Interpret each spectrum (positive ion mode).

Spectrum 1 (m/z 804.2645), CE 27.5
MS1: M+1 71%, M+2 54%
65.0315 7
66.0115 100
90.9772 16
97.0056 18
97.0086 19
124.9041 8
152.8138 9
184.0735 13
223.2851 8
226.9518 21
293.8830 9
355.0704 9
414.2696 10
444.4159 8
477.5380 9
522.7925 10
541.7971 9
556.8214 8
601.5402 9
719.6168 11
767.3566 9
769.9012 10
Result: No annotation. It comes off at 7.2 min.

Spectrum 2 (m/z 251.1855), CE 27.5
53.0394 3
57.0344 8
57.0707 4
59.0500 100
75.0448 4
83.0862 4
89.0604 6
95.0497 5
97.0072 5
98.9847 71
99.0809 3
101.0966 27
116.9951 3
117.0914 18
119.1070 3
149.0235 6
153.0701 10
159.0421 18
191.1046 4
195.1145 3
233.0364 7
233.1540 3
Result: Likely formula C12H26O5 ([M+H]+, ion C12H27O5+). It comes off at 7.3 min.
Annotated peaks: 57.0344: C3H5O+; 59.0500: C3H7O+; 75.0448: C3H7O2+; 83.0862: C6H11+; 89.0604: C4H9O2+; 95.0497: C6H7O+; 101.0966: C6H13O+; 117.0914: C6H13O2+
Chance of each structure for C12H26O5 [M+H]+: 0.31 Tetrapropylene glycol, CC(O)COC(C)COC(C)COC(C)CO; 0.06 1-[2-[2-(2-hydroxypropoxy)propoxy]propoxy]propan-2-ol, CC(O)COCC(C)OCC(C)OCC(C)O; 0.05 3-[3-[3-(3-hydroxypropoxy)propoxy]propoxy]propan-1-ol, OCCCOCCCOCCCOCCCO; 0.03 CC(O)COC(C)COCC(C)OCC(C)O; 0.55 other

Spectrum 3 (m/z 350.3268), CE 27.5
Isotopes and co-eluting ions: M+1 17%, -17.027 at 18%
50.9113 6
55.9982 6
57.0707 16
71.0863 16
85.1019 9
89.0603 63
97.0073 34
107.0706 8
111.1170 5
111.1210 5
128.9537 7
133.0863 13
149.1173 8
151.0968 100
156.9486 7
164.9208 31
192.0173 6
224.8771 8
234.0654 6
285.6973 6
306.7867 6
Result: Likely formula C19H40O4 ([M+NH4]+, ion C19H44NO4+). It comes off at 7.4 min.
Annotated peaks: 57.0707: C4H9+; 71.0863: C5H11+; 85.1019: C6H13+; 107.0706: C4H11O3+; 111.1170: C8H15+; 149.1173: C7H17O3+; 151.0968: C6H15O4+
Chance of each structure for C19H40O4 [M+NH4]+: 0.49 2-[2-(2-tridecoxyethoxy)ethoxy]ethanol, CCCCCCCCCCCCCOCCOCCOCCO; 0.05 2-[2-(2-tridecan-2-yloxyethoxy)ethoxy]ethanol, CCCCCCCCCCCC(C)OCCOCCOCCO; 0.46 other

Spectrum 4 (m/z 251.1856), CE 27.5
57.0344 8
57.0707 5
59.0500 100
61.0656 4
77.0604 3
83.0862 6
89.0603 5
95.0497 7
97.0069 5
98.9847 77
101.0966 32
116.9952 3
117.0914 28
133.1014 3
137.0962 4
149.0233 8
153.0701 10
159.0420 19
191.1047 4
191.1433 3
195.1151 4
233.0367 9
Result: Likely formula C12H26O5 ([M+H]+, ion C12H27O5+). It comes off at 7.1 min.
Annotated peaks: 57.0344: C3H5O+; 57.0707: C4H9+; 59.0500: C3H7O+; 61.0656: C3H9O+; 83.0862: C6H11+; 89.0603: C4H9O2+; 95.0497: C6H7O+; 101.0966: C6H13O+; 117.0914: C6H13O2+; 137.0962: C9H13O+
Chance of each structure for C12H26O5 [M+H]+: 0.31 Tetrapropylene glycol, CC(O)COC(C)COC(C)COC(C)CO; 0.06 1-[2-[2-(2-hydroxypropoxy)propoxy]propoxy]propan-2-ol, CC(O)COCC(C)OCC(C)OCC(C)O; 0.05 3-[3-[3-(3-hydroxypropoxy)propoxy]propoxy]propan-1-ol, OCCCOCCCOCCCOCCCO; 0.03 CC(O)COC(C)COCC(C)OCC(C)O; 0.55 other

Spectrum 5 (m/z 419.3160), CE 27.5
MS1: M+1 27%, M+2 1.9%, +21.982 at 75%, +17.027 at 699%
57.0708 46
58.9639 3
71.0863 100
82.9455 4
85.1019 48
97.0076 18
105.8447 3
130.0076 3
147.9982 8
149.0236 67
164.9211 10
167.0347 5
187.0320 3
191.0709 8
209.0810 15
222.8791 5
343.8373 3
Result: Unknown. It comes off at 7.3 min.

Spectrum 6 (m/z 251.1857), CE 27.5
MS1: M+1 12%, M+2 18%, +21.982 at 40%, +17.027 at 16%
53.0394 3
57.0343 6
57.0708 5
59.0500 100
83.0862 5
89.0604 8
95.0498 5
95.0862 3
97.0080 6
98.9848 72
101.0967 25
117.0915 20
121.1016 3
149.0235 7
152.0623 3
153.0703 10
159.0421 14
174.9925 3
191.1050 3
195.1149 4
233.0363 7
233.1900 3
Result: Likely formula C12H26O5 ([M+H]+, ion C12H27O5+). Likely class: Organooxygen compounds. It comes off at 7.6 min.
Annotated peaks: 57.0343: C3H5O+; 57.0708: C4H9+; 59.0500: C3H7O+; 83.0862: C6H11+; 89.0604: C4H9O2+; 95.0498: C6H7O+; 101.0967: C6H13O+; 117.0915: C6H13O2+
Chance of each structure for C12H26O5 [M+H]+: 0.31 Tetrapropylene glycol, CC(O)COC(C)COC(C)COC(C)CO; 0.06 1-[2-[2-(2-hydroxypropoxy)propoxy]propoxy]propan-2-ol, CC(O)COCC(C)OCC(C)OCC(C)O; 0.05 3-[3-[3-(3-hydroxypropoxy)propoxy]propoxy]propan-1-ol, OCCCOCCCOCCCOCCCO; 0.03 CC(O)COC(C)COCC(C)OCC(C)O; 0.55 other

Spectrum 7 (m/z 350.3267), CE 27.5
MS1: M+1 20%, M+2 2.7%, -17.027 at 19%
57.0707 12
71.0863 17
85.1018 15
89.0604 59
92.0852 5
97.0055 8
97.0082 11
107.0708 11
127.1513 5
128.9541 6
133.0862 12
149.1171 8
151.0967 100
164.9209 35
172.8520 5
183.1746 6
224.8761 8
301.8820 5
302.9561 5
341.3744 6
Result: Likely formula C19H40O4 ([M+NH4]+, ion C19H44NO4+). It comes off at 7.0 min.
Annotated peaks: 57.0707: C4H9+; 71.0863: C5H11+; 85.1018: C6H13+; 107.0708: C4H11O3+; 149.1171: C7H17O3+; 151.0967: C6H15O4+; 183.1746: C12H23O+
Chance of each structure for C19H40O4 [M+NH4]+: 0.49 2-[2-(2-tridecoxyethoxy)ethoxy]ethanol, CCCCCCCCCCCCCOCCOCCOCCO; 0.05 2-[2-(2-tridecan-2-yloxyethoxy)ethoxy]ethanol, CCCCCCCCCCCC(C)OCCOCCOCCO; 0.46 other

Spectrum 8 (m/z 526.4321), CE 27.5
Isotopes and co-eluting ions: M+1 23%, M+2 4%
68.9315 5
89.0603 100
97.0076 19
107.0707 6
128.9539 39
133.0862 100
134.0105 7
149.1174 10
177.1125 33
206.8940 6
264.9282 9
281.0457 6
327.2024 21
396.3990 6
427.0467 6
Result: Likely formula C27H56O8 ([M+NH4]+, ion C27H60NO8+). It comes off at 7.4 min.
Annotated peaks: 107.0707: C4H11O3+; 149.1174: C7H17O3+; 327.2024: C14H31O8+
Chance of each structure for C27H56O8 [M+NH4]+: 0.27 CCCCCCCCCCCCCOCCOCCOCCOCCOCCOCCOCCO; 0.07 CC(C)CCCCCCCCCCOCCOCCOCCOCCOCCOCCOCCO; 0.04 CCCCCCCCCCCC(C)OCCOCCOCCOCCOCCOCCOCCO (in silico); 0.62 other

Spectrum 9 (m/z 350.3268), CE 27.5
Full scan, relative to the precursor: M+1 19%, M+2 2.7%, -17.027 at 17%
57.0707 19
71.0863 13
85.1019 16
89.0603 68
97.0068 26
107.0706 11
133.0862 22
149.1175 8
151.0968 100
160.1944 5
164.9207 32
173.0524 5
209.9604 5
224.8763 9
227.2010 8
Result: Likely formula C19H40O4 ([M+NH4]+, ion C19H44NO4+). Likely class: Organooxygen compounds. It comes off at 7.6 min.
Annotated peaks: 57.0707: C4H9+; 71.0863: C5H11+; 85.1019: C6H13+; 107.0706: C4H11O3+; 149.1175: C7H17O3+; 151.0968: C6H15O4+
Chance of each structure for C19H40O4 [M+NH4]+: 0.49 2-[2-(2-tridecoxyethoxy)ethoxy]ethanol, CCCCCCCCCCCCCOCCOCCOCCO; 0.05 2-[2-(2-tridecan-2-yloxyethoxy)ethoxy]ethanol, CCCCCCCCCCCC(C)OCCOCCOCCO; 0.46 other

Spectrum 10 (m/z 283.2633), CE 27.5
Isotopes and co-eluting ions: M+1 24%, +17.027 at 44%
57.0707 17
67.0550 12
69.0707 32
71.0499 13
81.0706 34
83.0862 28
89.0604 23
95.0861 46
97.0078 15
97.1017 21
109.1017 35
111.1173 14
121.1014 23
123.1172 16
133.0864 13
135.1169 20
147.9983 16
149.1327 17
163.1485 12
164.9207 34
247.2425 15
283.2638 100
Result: Likely formula C18H34O2 ([M+H]+, ion C18H35O2+). It comes off at 7.4 min.
Annotated peaks: 57.0707: C4H9+; 67.0550: C5H7+; 69.0707: C5H9+; 71.0499: C4H7O+; 81.0706: C6H9+; 83.0862: C6H11+; 95.0861: C7H11+; 97.1017: C7H13+; 109.1017: C8H13+; 111.1173: C8H15+; 121.1014: C9H13+; 123.1172: C9H15+; 135.1169: C10H15+; 149.1327: C11H17+; 247.2425: C18H31+; 283.2638: precursor

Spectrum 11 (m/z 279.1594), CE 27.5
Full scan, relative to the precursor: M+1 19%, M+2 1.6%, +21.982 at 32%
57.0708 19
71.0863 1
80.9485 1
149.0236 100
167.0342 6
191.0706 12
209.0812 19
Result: Likely formula C16H22O4 ([M+H]+, ion C16H23O4+). It comes off at 7.5 min.
Annotated peaks: 57.0708: C4H9+; 149.0236: C8H5O3+; 167.0342: C8H7O4+; 191.0706: C11H11O3+; 209.0812: C11H13O4+
Chance of each structure for C16H22O4 [M+H]+: 0.06 2-O-pentan-2-yl 1-O-propyl benzene-1,2-dicarboxylate, CCCOC(=O)c1ccccc1C(=O)OC(C)CCC; 0.04 Dibutyl phthalate, CCCCOC(=O)c1ccccc1C(=O)OCCCC; 0.03 Diisobutyl phthalate, CC(C)COC(=O)c1ccccc1C(=O)OCC(C)C; 0.87 other

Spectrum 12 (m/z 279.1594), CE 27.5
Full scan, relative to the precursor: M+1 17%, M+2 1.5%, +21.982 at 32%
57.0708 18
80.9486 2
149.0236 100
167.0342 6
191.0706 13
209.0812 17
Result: Likely formula C16H22O4 ([M+H]+, ion C16H23O4+). Likely class: Benzene and substituted derivatives. It comes off at 7.1 min.
Annotated peaks: 57.0708: C4H9+; 149.0236: C8H5O3+; 167.0342: C8H7O4+; 191.0706: C11H11O3+; 209.0812: C11H13O4+
Chance of each structure for C16H22O4 [M+H]+: 0.06 2-O-pentan-2-yl 1-O-propyl benzene-1,2-dicarboxylate, CCCOC(=O)c1ccccc1C(=O)OC(C)CCC; 0.04 Dibutyl phthalate, CCCCOC(=O)c1ccccc1C(=O)OCCCC; 0.03 Diisobutyl phthalate, CC(C)COC(=O)c1ccccc1C(=O)OCC(C)C; 0.87 other

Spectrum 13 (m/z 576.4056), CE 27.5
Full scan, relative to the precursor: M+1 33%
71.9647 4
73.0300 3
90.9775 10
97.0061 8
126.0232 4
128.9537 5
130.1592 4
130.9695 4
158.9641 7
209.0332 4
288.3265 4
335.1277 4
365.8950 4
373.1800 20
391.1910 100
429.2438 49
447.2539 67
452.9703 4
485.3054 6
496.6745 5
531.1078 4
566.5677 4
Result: Not annotated. It comes off at 7.7 min.

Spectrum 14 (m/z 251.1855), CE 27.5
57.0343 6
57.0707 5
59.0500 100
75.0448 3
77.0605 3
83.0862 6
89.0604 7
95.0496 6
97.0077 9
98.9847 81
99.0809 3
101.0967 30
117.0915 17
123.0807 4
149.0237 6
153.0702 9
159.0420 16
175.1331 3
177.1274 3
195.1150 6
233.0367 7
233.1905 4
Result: Likely formula C12H26O5 ([M+H]+, ion C12H27O5+). It comes off at 7.5 min.
Annotated peaks: 57.0343: C3H5O+; 57.0707: C4H9+; 59.0500: C3H7O+; 83.0862: C6H11+; 89.0604: C4H9O2+; 95.0496: C6H7O+; 101.0967: C6H13O+; 117.0915: C6H13O2+
Chance of each structure for C12H26O5 [M+H]+: 0.31 Tetrapropylene glycol, CC(O)COC(C)COC(C)COC(C)CO; 0.06 1-[2-[2-(2-hydroxypropoxy)propoxy]propoxy]propan-2-ol, CC(O)COCC(C)OCC(C)OCC(C)O; 0.05 3-[3-[3-(3-hydroxypropoxy)propoxy]propoxy]propan-1-ol, OCCCOCCCOCCCOCCCO; 0.03 CC(O)COC(C)COCC(C)OCC(C)O; 0.55 other

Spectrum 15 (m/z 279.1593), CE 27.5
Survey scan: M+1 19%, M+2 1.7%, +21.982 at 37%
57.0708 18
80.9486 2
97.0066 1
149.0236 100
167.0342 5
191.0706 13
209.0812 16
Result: Likely formula C16H22O4 ([M+H]+, ion C16H23O4+). It comes off at 7.0 min.
Annotated peaks: 57.0708: C4H9+; 149.0236: C8H5O3+; 167.0342: C8H7O4+; 191.0706: C11H11O3+; 209.0812: C11H13O4+
Chance of each structure for C16H22O4 [M+H]+: 0.06 2-O-pentan-2-yl 1-O-propyl benzene-1,2-dicarboxylate, CCCOC(=O)c1ccccc1C(=O)OC(C)CCC; 0.04 Dibutyl phthalate, CCCCOC(=O)c1ccccc1C(=O)OCCCC; 0.03 Diisobutyl phthalate, CC(C)COC(=O)c1ccccc1C(=O)OCC(C)C; 0.87 other

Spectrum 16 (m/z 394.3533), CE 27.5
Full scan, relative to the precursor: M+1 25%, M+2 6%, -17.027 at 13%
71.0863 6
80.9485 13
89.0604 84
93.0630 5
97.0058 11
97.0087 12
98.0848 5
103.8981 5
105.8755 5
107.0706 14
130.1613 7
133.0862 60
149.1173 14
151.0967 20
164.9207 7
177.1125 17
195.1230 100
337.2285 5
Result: Likely formula C21H44O5 ([M+NH4]+, ion C21H48NO5+). It comes off at 7.1 min.
Annotated peaks: 71.0863: C5H11+; 107.0706: C4H11O3+; 149.1173: C7H17O3+; 151.0967: C6H15O4+; 195.1230: C8H19O5+
Chance of each structure for C21H44O5 [M+NH4]+: 0.13 2-[2-[2-(2-tridecoxyethoxy)ethoxy]ethoxy]ethanol, CCCCCCCCCCCCCOCCOCCOCCOCCO; 0.06 2-[2-[2-(2-tridecan-7-yloxyethoxy)ethoxy]ethoxy]ethanol, CCCCCCC(CCCCCC)OCCOCCOCCOCCO; 0.04 CCCCCCCCCCCC(C)OCCOCCOCCOCCO (in silico); 0.77 other

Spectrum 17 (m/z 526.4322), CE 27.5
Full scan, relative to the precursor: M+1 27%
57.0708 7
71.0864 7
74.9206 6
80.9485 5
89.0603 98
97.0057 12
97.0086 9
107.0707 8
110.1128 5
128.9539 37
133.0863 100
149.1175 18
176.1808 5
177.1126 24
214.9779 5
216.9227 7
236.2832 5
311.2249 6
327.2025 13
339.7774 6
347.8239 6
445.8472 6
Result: Likely formula C27H56O8 ([M+NH4]+, ion C27H60NO8+). It comes off at 7.0 min.
Annotated peaks: 57.0708: C4H9+; 71.0864: C5H11+; 107.0707: C4H11O3+; 149.1175: C7H17O3+; 327.2025: C14H31O8+
Chance of each structure for C27H56O8 [M+NH4]+: 0.27 CCCCCCCCCCCCCOCCOCCOCCOCCOCCOCCOCCO; 0.07 CC(C)CCCCCCCCCCOCCOCCOCCOCCOCCOCCOCCO; 0.04 CCCCCCCCCCCC(C)OCCOCCOCCOCCOCCOCCOCCO (in silico); 0.62 other

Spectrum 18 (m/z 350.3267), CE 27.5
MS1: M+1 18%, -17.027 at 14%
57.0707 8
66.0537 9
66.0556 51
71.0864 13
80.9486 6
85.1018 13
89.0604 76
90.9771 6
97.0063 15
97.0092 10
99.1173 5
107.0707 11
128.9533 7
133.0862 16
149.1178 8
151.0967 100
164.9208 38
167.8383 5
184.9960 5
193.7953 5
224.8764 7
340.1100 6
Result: Likely formula C19H40O4 ([M+NH4]+, ion C19H44NO4+). Likely class: Organooxygen compounds. It comes off at 7.3 min.
Annotated peaks: 57.0707: C4H9+; 71.0864: C5H11+; 85.1018: C6H13+; 99.1173: C7H15+; 107.0707: C4H11O3+; 149.1178: C7H17O3+; 151.0967: C6H15O4+
Chance of each structure for C19H40O4 [M+NH4]+: 0.49 2-[2-(2-tridecoxyethoxy)ethoxy]ethanol, CCCCCCCCCCCCCOCCOCCOCCO; 0.05 2-[2-(2-tridecan-2-yloxyethoxy)ethoxy]ethanol, CCCCCCCCCCCC(C)OCCOCCOCCO; 0.46 other

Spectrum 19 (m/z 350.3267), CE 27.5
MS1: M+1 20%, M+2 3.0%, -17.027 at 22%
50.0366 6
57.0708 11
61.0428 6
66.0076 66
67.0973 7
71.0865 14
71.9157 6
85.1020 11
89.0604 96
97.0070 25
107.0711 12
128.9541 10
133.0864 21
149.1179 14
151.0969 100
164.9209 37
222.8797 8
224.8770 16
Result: Likely formula C19H40O4 ([M+NH4]+, ion C19H44NO4+). It comes off at 7.8 min.
Annotated peaks: 57.0708: C4H9+; 71.0865: C5H11+; 85.1020: C6H13+; 107.0711: C4H11O3+; 149.1179: C7H17O3+; 151.0969: C6H15O4+
Chance of each structure for C19H40O4 [M+NH4]+: 0.49 2-[2-(2-tridecoxyethoxy)ethoxy]ethanol, CCCCCCCCCCCCCOCCOCCOCCO; 0.05 2-[2-(2-tridecan-2-yloxyethoxy)ethoxy]ethanol, CCCCCCCCCCCC(C)OCCOCCOCCO; 0.46 other

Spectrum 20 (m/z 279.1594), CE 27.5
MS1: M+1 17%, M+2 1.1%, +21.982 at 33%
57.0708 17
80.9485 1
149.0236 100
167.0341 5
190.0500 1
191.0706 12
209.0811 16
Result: Likely formula C16H22O4 ([M+H]+, ion C16H23O4+). Likely class: Benzene and substituted derivatives. It comes off at 7.3 min.
Annotated peaks: 57.0708: C4H9+; 149.0236: C8H5O3+; 167.0341: C8H7O4+; 191.0706: C11H11O3+; 209.0811: C11H13O4+
Chance of each structure for C16H22O4 [M+H]+: 0.06 2-O-pentan-2-yl 1-O-propyl benzene-1,2-dicarboxylate, CCCOC(=O)c1ccccc1C(=O)OC(C)CCC; 0.04 Dibutyl phthalate, CCCCOC(=O)c1ccccc1C(=O)OCCCC; 0.03 Diisobutyl phthalate, CC(C)COC(=O)c1ccccc1C(=O)OCC(C)C; 0.87 other

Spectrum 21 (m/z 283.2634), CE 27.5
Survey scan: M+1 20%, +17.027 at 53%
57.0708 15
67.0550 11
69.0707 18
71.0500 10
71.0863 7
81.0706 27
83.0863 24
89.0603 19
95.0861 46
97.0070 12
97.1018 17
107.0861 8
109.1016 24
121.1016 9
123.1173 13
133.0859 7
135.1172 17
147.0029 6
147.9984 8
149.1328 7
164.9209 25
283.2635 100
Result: Likely formula C18H34O2 ([M+H]+, ion C18H35O2+). It comes off at 7.6 min.
Annotated peaks: 57.0708: C4H9+; 67.0550: C5H7+; 69.0707: C5H9+; 71.0500: C4H7O+; 71.0863: C5H11+; 81.0706: C6H9+; 83.0863: C6H11+; 95.0861: C7H11+; 97.1018: C7H13+; 107.0861: C8H11+; 109.1016: C8H13+; 121.1016: C9H13+; 123.1173: C9H15+; 135.1172: C10H15+; 149.1328: C11H17+; 283.2635: precursor

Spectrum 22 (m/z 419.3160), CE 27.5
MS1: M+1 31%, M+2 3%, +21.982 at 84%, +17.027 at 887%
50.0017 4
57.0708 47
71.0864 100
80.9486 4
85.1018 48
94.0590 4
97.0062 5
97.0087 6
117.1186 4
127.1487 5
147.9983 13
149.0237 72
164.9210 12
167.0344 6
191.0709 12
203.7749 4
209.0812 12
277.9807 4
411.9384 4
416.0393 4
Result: Unknown. It comes off at 7.5 min.

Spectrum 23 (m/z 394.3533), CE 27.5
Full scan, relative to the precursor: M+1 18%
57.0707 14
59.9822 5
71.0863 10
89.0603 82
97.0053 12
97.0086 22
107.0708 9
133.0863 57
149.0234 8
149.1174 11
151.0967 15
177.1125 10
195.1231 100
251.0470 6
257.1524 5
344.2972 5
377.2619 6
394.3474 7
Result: Likely formula C21H44O5 ([M+NH4]+, ion C21H48NO5+). It comes off at 7.5 min.
Annotated peaks: 57.0707: C4H9+; 71.0863: C5H11+; 107.0708: C4H11O3+; 149.1174: C7H17O3+; 151.0967: C6H15O4+; 195.1231: C8H19O5+
Chance of each structure for C21H44O5 [M+NH4]+: 0.13 2-[2-[2-(2-tridecoxyethoxy)ethoxy]ethoxy]ethanol, CCCCCCCCCCCCCOCCOCCOCCOCCO; 0.06 2-[2-[2-(2-tridecan-7-yloxyethoxy)ethoxy]ethoxy]ethanol, CCCCCCC(CCCCCC)OCCOCCOCCOCCO; 0.04 CCCCCCCCCCCC(C)OCCOCCOCCOCCO (in silico); 0.77 other

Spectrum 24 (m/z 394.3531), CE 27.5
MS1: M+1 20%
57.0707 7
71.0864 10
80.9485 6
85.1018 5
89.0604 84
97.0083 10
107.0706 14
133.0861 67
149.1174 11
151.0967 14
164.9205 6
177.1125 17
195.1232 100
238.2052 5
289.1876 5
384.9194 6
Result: Likely formula C21H44O5 ([M+NH4]+, ion C21H48NO5+). Likely class: Organooxygen compounds. It comes off at 7.7 min.
Annotated peaks: 57.0707: C4H9+; 71.0864: C5H11+; 85.1018: C6H13+; 107.0706: C4H11O3+; 149.1174: C7H17O3+; 151.0967: C6H15O4+; 195.1232: C8H19O5+
Chance of each structure for C21H44O5 [M+NH4]+: 0.13 2-[2-[2-(2-tridecoxyethoxy)ethoxy]ethoxy]ethanol, CCCCCCCCCCCCCOCCOCCOCCOCCO; 0.06 2-[2-[2-(2-tridecan-7-yloxyethoxy)ethoxy]ethoxy]ethanol, CCCCCCC(CCCCCC)OCCOCCOCCOCCO; 0.04 CCCCCCCCCCCC(C)OCCOCCOCCOCCO (in silico); 0.77 other

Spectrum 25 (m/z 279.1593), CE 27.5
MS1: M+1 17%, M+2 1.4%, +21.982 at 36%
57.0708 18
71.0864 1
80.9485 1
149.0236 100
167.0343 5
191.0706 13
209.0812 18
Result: Likely formula C16H22O4 ([M+H]+, ion C16H23O4+). It comes off at 7.7 min.
Annotated peaks: 57.0708: C4H9+; 149.0236: C8H5O3+; 167.0343: C8H7O4+; 191.0706: C11H11O3+; 209.0812: C11H13O4+
Chance of each structure for C16H22O4 [M+H]+: 0.06 2-O-pentan-2-yl 1-O-propyl benzene-1,2-dicarboxylate, CCCOC(=O)c1ccccc1C(=O)OC(C)CCC; 0.04 Dibutyl phthalate, CCCCOC(=O)c1ccccc1C(=O)OCCCC; 0.03 Diisobutyl phthalate, CC(C)COC(=O)c1ccccc1C(=O)OCC(C)C; 0.87 other

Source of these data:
Species: Homo sapiens
MS platform: Thermo Q Exactive Orbitrap
Preparation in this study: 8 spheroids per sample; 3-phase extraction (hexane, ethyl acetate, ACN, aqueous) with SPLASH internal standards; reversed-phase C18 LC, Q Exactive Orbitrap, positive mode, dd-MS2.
Sample metadata: strain: TERT-hWA; treatment: adipogenic differentiation cocktail; method: ACN phase; reversed phase C18; positive mode; material: Adipocyte spheroids; extract: ACN phase; time: day 0
Study: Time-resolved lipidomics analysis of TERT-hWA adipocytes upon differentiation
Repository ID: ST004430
